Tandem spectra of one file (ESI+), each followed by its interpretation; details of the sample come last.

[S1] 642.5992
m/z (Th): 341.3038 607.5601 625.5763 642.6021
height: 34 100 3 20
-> Fragments are those of a diacylglycerol. Mass fits DG 18:0_18:0, C39H76O5, as [M+NH4]+. The spectrum gives chain length, not branching or attachment site. RT 9.1 min.
Fragment ions: m/z 642.6021 C39H80NO5+ precursor | m/z 607.5601 C39H75O4+ loss of H2O + NH3 | m/z 341.3038 C21H41O3+

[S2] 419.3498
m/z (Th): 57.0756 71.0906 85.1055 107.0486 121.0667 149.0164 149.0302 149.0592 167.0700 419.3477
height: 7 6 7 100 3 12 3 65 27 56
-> Ion formula C27H47O3+; adduct and structure open. Class: Fatty Acyls. May be an in-source fragment. Confidence 1.00. RT 8.2 min.
Fragment ions: m/z 419.3477 C27H47O3+ precursor | m/z 167.0700 C9H11O3+ | m/z 149.0592 C9H9O2+ | m/z 107.0486 C7H7O+

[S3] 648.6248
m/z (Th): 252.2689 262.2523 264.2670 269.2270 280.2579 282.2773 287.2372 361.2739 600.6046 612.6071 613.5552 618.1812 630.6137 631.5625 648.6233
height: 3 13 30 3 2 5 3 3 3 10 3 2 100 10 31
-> Likely formula C42H81NO3 ([M+H]+, ion C42H82NO3+). Class: Sphingolipids. Confidence 0.99. RT 8.5 min.
Fragment ions: m/z 648.6233 C42H82NO3+ precursor | m/z 630.6137 C42H80NO2+ loss of H2O | m/z 612.6071 C42H78NO+ loss of 2 H2O | m/z 282.2773 C18H36NO+ | m/z 264.2670 C18H34N+ | m/z 262.2523 C18H32N+

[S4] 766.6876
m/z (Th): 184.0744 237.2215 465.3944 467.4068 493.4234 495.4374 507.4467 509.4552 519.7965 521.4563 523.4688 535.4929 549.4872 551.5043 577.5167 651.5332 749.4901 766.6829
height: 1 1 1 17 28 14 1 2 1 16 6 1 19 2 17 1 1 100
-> [M+NH4]+ of TG 44:1, C47H88O6 (rule-based lipid annotation). RT 9.8 min.
Fragment ions: m/z 766.6829 C47H92NO6+ precursor | m/z 577.5167 C37H69O4+ | m/z 551.5043 C35H67O4+ | m/z 549.4872 C35H65O4+ | m/z 523.4688 C33H63O4+ | m/z 521.4563 C33H61O4+ | m/z 509.4552 C32H61O4+ | m/z 495.4374 C31H59O4+ | m/z 493.4234 C31H57O4+ | m/z 467.4068 C29H55O4+

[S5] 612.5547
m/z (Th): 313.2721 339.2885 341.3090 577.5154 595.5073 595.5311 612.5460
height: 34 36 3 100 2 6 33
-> [M+NH4]+ of DG 16:0_18:1, C37H70O5 (rule-based lipid annotation). Chain lengths come from the fragments; sn-positions and double-bond positions are open. RT 8.0 min.
Fragment ions: m/z 595.5311 C37H71O5+ loss of NH3 | m/z 577.5154 C37H69O4+ loss of H2O + NH3 | m/z 339.2885 C21H39O3+ | m/z 313.2721 C19H37O3+

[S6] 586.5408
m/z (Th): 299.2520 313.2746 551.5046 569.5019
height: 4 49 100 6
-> [M+NH4]+ of DG 16:0_16:0, C35H68O5 (rule-based lipid annotation). RT 7.9 min.
Fragment ions: m/z 551.5046 C35H67O4+ loss of H2O + NH3 | m/z 313.2746 C19H37O3+

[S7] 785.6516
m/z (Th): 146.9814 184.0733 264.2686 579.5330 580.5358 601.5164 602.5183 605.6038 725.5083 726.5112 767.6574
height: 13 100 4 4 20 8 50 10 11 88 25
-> Lipid SM 40:2;O2 (C45H89N2O6P, [M+H]+); chains and positions are not fixed. Confidence 0.97. RT 7.8 min.
Fragment ions: m/z 605.6038 C44H77+ | m/z 264.2686 C18H34N+ | m/z 184.0733 C5H15NO4P+

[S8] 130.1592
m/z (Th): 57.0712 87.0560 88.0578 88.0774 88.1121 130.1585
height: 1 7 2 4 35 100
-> Ion formula C8H20N+; adduct and structure open. Class: Organonitrogen compounds. Confidence 0.92. RT 9.0 min.
Fragment ions: m/z 130.1585 C8H20N+ precursor | m/z 88.1121 C5H14N+ loss of C3H6

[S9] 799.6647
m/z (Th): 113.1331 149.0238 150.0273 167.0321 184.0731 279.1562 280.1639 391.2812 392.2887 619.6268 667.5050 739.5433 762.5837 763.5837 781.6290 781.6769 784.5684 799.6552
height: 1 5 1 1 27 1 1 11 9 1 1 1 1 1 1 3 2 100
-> SM 41:2;O2, C46H91N2O6P, [M+H]+; sphingomyelin by its class-specific fragments. Sum composition; the individual chains are not resolved. RT 8.1 min.
Fragment ions: m/z 184.0731 C5H15NO4P+ | m/z 149.0238 C8H5O3+

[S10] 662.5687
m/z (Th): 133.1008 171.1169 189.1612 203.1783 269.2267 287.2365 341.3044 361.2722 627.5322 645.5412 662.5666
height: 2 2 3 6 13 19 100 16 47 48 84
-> Lipid: DG 18:0_20:4 (C41H72O5, [M+NH4]+). RT 8.1 min.
Fragment ions: m/z 662.5666 C41H76NO5+ precursor | m/z 645.5412 C41H73O5+ loss of NH3 | m/z 627.5322 C41H71O4+ loss of H2O + NH3 | m/z 361.2722 C23H37O3+ | m/z 341.3044 C21H41O3+ | m/z 287.2365 C20H31O+ | m/z 269.2267 C20H29+ | m/z 203.1783 C15H23+

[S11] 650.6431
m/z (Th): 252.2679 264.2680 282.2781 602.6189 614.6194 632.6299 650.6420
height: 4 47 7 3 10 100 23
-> ceramide; Cer 18:1;O2/24:0; C42H83NO3; [M+H]+. RT 8.9 min.
Fragment ions: m/z 650.6420 C42H84NO3+ precursor | m/z 632.6299 C42H82NO2+ loss of H2O | m/z 614.6194 C42H80NO+ loss of 2 H2O | m/z 282.2781 C18H36NO+ | m/z 264.2680 C18H34N+ | m/z 252.2679 C17H34N+

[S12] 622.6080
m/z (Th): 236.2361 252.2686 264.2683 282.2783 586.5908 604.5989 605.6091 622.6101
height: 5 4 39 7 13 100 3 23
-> Level 3: Cer 18:1;O2/22:0 | C40H79NO3 | [M+H]+. RT 8.5 min.
Fragment ions: m/z 622.6101 C40H80NO3+ precursor | m/z 604.5989 C40H78NO2+ loss of H2O | m/z 586.5908 C40H76NO+ loss of 2 H2O | m/z 282.2783 C18H36NO+ | m/z 264.2683 C18H34N+ | m/z 236.2361 C16H30N+

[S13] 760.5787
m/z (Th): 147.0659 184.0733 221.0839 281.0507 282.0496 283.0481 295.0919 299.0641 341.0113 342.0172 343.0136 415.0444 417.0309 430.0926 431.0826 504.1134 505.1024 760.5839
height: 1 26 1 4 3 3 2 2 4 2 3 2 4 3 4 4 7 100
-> Fragments are those of a phosphatidylcholine. Mass fits PC 34:1, C42H82NO8P, as [M+H]+. RT 8.6 min.
Fragment ions: m/z 760.5839 C42H83NO8P+ precursor | m/z 295.0919 C11H20O7P+ | m/z 184.0733 C5H15NO4P+ | m/z 147.0659 C6H11O4+

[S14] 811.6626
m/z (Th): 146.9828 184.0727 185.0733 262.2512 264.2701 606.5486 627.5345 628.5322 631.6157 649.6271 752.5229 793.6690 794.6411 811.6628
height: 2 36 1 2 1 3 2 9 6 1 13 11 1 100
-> Lipid SM 42:3;O2 (C47H91N2O6P, [M+H]+); chains and positions are not fixed. Confidence 0.93. RT 8.0 min.
Fragment ions: m/z 811.6628 C47H92N2O6P+ precursor | m/z 262.2512 C18H32N+ | m/z 184.0727 C5H15NO4P+ | m/z 146.9828 C4H4O4P+

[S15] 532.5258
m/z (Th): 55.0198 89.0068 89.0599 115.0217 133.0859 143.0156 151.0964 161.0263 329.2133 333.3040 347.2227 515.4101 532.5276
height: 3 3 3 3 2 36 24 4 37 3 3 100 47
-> Unassigned. RT 7.8 min.

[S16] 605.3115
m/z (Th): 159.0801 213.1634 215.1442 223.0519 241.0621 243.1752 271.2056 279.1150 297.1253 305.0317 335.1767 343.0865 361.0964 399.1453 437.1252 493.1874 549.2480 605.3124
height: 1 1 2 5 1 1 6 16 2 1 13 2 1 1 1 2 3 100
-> [M+H]+ of Bis (2,4-di-tert-butylphenyl) pentaerythritol diphosphite (C33H50O6P2); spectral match. CC(C)(C)c1cc(C(C)(C)C)ccc1OP1OCC2(CO1)COP(Oc1ccc(C(C)(C)C)cc1C(C)(C)C)OC2. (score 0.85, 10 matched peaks). RT 7.6 min.
Fragment ions: m/z 605.3124 C33H51O6P2+ precursor | m/z 271.2056 C19H27O+ | m/z 243.1752 C17H23O+ | m/z 223.0519 C11H12O3P+ | m/z 215.1442 C15H19O+ | m/z 213.1634 C16H21+ | m/z 159.0801 C11H11O+

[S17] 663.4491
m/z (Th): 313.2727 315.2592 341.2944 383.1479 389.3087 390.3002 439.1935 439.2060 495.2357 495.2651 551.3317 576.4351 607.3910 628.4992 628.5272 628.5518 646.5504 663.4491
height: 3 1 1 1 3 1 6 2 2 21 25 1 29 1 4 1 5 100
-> [M+H]+ of C42H63O4P: Tris(2,4-di-tert-butylphenyl)phosphate, CC(C)(C)c1ccc(OP(=O)(Oc2ccc(C(C)(C)C)cc2C(C)(C)C)Oc2ccc(C(C)(C)C)cc2C(C)(C)C)c(C(C)(C)C)c1. Class: Organic phosphoric acids and derivatives. Confidence 0.91. RT 7.9 min.
Candidates for C42H63O4P [M+H]+, with the chance of each: Tris(2,4-di-tert-butylphenyl)phosphate, CC(C)(C)c1ccc(OP(=O)(Oc2ccc(C(C)(C)C)cc2C(C)(C)C)Oc2ccc(C(C)(C)C)cc2C(C)(C)C)c(C(C)(C)C)c1 (0.91) | something else (0.09)
Fragment ions: m/z 663.4491 C42H64O4P+ precursor | m/z 607.3910 C38H56O4P+ loss of C4H8 | m/z 551.3317 C34H48O4P+ | m/z 495.2651 C30H40O4P+ | m/z 439.2060 C26H32O4P+

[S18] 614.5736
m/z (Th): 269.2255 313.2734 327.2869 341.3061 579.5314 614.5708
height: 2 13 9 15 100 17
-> Best ion formula, uncertain: C37H76NO5+. RT 8.4 min.
Fragment ions: m/z 614.5708 C37H76NO5+ precursor | m/z 579.5314 C37H71O4+ loss of H2O + NH3 | m/z 341.3061 C21H41O3+ | m/z 327.2869 C20H39O3+ | m/z 313.2734 C19H37O3+

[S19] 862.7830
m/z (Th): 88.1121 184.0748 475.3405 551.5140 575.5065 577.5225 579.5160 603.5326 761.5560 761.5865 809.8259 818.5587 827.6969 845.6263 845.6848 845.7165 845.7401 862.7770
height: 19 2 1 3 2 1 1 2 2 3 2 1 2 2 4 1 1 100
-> Ion formula C54H104NO6+; adduct and structure open. Class: Glycerolipids. Confidence 0.90. RT 9.9 min.
Fragment ions: m/z 862.7770 C54H104NO6+ precursor | m/z 603.5326 C39H71O4+ | m/z 577.5225 C37H69O4+ | m/z 575.5065 C37H67O4+ | m/z 184.0748 C12H10NO+

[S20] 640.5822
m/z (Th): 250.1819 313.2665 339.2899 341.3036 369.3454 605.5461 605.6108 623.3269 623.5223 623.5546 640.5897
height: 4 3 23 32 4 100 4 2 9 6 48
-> [M+NH4]+ of DG 18:0_18:1, C39H74O5 (rule-based lipid annotation). RT 8.5 min.
Fragment ions: m/z 640.5897 C39H78NO5+ precursor | m/z 605.5461 C39H73O4+ loss of H2O + NH3 | m/z 341.3036 C21H41O3+ | m/z 339.2899 C21H39O3+ | m/z 250.1819 C15H24NO2+

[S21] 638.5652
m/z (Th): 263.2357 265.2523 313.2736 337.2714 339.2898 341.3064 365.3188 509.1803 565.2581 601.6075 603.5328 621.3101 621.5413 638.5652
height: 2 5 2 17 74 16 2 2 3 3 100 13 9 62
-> DG 18:1_18:1, C39H72O5, [M+NH4]+; diacylglycerol by its class-specific fragments. RT 8.1 min.
Fragment ions: m/z 638.5652 C39H76NO5+ precursor | m/z 621.5413 C39H73O5+ loss of NH3 | m/z 603.5328 C39H71O4+ loss of H2O + NH3 | m/z 341.3064 C21H41O3+ | m/z 339.2898 C21H39O3+ | m/z 337.2714 C21H37O3+ | m/z 265.2523 C18H33O+

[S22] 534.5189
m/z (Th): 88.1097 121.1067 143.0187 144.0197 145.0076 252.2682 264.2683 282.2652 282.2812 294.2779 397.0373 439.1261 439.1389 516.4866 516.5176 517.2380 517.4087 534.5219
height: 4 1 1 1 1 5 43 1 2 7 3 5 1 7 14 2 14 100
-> [M+H-H2O]+ of Cer 18:1;O2/17:0, C35H69NO3 (rule-based lipid annotation). RT 8.5 min.
Fragment ions: m/z 534.5219 C35H68NO2+ precursor | m/z 516.5176 C35H66NO+ loss of H2O | m/z 294.2779 C19H36NO+ | m/z 282.2812 C18H36NO+ | m/z 264.2683 C18H34N+ | m/z 252.2682 C17H34N+

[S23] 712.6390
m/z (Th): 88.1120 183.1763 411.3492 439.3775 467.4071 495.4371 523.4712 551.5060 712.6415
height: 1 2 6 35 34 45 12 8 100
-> triacylglycerol; TG 40:0; C43H82O6; [M+NH4]+. RT 9.5 min.
Fragment ions: m/z 712.6415 C43H86NO6+ precursor | m/z 551.5060 C35H67O4+ | m/z 523.4712 C33H63O4+ | m/z 495.4371 C31H59O4+ | m/z 467.4071 C29H55O4+ | m/z 439.3775 C27H51O4+ | m/z 411.3492 C25H47O4+

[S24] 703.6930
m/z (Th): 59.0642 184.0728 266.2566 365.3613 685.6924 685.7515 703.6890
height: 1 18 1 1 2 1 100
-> No annotation. RT 9.5 min.

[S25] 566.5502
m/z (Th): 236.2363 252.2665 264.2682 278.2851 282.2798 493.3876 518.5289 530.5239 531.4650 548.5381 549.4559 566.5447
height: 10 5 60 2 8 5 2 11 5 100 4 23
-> Level 3: Cer 18:1;O2/18:0 | C36H71NO3 | [M+H]+. RT 7.4 min.
Fragment ions: m/z 566.5447 C36H72NO3+ precursor | m/z 548.5381 C36H70NO2+ loss of H2O | m/z 282.2798 C18H36NO+ | m/z 264.2682 C18H34N+ | m/z 252.2665 C17H34N+ | m/z 236.2363 C16H30N+

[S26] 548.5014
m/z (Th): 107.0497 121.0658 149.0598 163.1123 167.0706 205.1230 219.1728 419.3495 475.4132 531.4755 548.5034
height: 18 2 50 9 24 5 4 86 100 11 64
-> Ion formula C35H66NO3+; adduct and structure open. Class: Fatty Acyls. Confidence 1.00. RT 8.1 min.
Fragment ions: m/z 548.5034 C35H66NO3+ precursor | m/z 531.4755 C35H63O3+ loss of NH3 | m/z 475.4132 C31H55O3+ loss of C4H11N | m/z 419.3495 C27H47O3+ | m/z 205.1230 C13H17O2+ | m/z 167.0706 C9H11O3+ | m/z 163.1123 C11H15O+ | m/z 149.0598 C9H9O2+ | m/z 107.0497 C7H7O+

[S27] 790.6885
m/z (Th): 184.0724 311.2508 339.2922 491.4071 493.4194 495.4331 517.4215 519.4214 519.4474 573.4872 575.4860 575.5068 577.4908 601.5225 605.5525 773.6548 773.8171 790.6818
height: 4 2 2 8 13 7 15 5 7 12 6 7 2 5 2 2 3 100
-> Level 4: C49H92NO6+. RT 9.7 min.
Fragment ions: m/z 605.5525 C39H73O4+ | m/z 601.5225 C39H69O4+ | m/z 575.5068 C37H67O4+ | m/z 573.4872 C37H65O4+ | m/z 517.4215 C33H57O4+ | m/z 491.4071 C31H55O4+

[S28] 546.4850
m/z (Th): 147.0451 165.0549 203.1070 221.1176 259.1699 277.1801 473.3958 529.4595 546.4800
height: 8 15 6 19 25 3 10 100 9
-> Ion formula C35H64NO3+; adduct and structure open. Confidence 1.00. RT 8.4 min.
Fragment ions: m/z 529.4595 C35H61O3+ loss of NH3 | m/z 473.3958 C31H53O3+ loss of C4H11N | m/z 259.1699 C17H23O2+ | m/z 221.1176 C13H17O3+ | m/z 203.1070 C13H15O2+ | m/z 165.0549 C9H9O3+ | m/z 147.0451 C9H7O2+

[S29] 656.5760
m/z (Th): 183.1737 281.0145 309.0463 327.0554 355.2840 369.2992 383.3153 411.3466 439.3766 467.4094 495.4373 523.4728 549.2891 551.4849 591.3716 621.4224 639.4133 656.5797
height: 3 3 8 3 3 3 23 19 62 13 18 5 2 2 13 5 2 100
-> [M+NH4]+ of TG 36:0, C39H74O6 (rule-based lipid annotation). RT 8.7 min.
Fragment ions: m/z 656.5797 C39H78NO6+ precursor | m/z 523.4728 C33H63O4+ | m/z 495.4373 C31H59O4+ | m/z 467.4094 C29H55O4+ | m/z 439.3766 C27H51O4+ | m/z 411.3466 C25H47O4+ | m/z 383.3153 C23H43O4+ | m/z 369.2992 C22H41O4+ | m/z 355.2840 C21H39O4+ | m/z 183.1737 C12H23O+

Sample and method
Source: Homo sapiens
Sample metadata: material: subretinal fluid; clinical group: control
Title: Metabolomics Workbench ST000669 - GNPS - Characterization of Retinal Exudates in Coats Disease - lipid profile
Tags: Metabolomics Workbench, ST000669, MS analysis
